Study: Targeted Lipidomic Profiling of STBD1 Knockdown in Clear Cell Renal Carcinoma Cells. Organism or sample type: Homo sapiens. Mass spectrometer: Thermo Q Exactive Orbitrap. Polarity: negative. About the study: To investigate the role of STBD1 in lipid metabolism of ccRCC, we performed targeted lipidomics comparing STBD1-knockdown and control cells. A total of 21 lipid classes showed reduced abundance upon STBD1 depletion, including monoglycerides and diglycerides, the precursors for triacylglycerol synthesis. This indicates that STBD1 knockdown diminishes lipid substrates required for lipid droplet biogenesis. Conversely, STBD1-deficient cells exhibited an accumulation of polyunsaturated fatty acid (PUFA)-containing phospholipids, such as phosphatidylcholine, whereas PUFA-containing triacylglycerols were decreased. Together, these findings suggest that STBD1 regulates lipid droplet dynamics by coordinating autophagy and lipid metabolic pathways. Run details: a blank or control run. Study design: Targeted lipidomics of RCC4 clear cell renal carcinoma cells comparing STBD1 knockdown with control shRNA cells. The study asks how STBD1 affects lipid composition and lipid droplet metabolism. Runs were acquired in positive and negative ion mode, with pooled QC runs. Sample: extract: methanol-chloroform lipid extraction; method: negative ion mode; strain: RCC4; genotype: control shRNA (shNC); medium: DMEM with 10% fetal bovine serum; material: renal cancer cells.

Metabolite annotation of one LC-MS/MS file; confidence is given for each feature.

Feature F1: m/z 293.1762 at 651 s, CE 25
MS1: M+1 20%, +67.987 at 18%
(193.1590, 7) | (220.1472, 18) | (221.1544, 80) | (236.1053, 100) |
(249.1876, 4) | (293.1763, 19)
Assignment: Ion formula C17H25O4-; adduct and structure open.
Fragment ions: 293.1763 = C17H25O4- (precursor); 236.1053 = C13H16O4-•; 221.1544 = C14H21O2- loss of C3H4O2; 220.1472 = C14H20O2-•; 193.1590 = C13H21O-

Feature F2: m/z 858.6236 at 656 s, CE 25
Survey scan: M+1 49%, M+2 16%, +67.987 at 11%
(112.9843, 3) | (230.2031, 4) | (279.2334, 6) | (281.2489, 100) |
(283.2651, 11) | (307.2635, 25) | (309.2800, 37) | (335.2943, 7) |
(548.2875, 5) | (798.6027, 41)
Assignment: Level 3: PC 18:1_20:1 | C46H88NO8P | [M+HCOO]-.
Fragment ions: 798.6027 = C45H85NO8P- loss of C2H4O2; 309.2800 = C20H37O2-; 307.2635 = C20H35O2-; 283.2651 = C18H35O2-; 281.2489 = C18H33O2-; 279.2334 = C18H31O2-

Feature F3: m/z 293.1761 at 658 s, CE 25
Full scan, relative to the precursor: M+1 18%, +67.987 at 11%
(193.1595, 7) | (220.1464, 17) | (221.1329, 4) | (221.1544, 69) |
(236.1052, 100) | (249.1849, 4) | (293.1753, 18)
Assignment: Ion formula C17H25O4-; adduct and structure open.
Fragment ions: 293.1753 = C17H25O4- (precursor); 236.1052 = C13H16O4-•; 221.1544 = C14H21O2- loss of C3H4O2; 220.1464 = C14H20O2-•; 193.1595 = C13H21O-

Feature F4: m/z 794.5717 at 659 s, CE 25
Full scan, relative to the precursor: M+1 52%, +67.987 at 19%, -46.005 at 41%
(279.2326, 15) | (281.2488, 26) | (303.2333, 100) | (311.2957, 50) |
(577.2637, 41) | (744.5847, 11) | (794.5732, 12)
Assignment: Ion formula C45H81NO8P-; adduct and structure open.
Fragment ions: 794.5732 = C45H81NO8P- (precursor); 311.2957 = C20H39O2-; 303.2333 = C20H31O2-; 281.2488 = C18H33O2-; 279.2326 = C18H31O2-

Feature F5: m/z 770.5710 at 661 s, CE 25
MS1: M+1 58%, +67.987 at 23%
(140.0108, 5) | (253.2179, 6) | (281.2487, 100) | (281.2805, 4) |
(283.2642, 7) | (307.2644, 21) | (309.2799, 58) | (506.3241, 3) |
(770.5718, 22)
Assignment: PE 18:1_20:1, C43H82NO8P, [M-H]-; phosphatidylethanolamine by its class-specific fragments. Chain lengths come from the fragments; sn-positions and double-bond positions are open.
Fragment ions: 770.5718 = C43H81NO8P- (precursor); 309.2799 = C20H37O2-; 307.2644 = C20H35O2-; 283.2642 = C18H35O2-; 281.2487 = C18H33O2-; 253.2179 = C16H29O2-
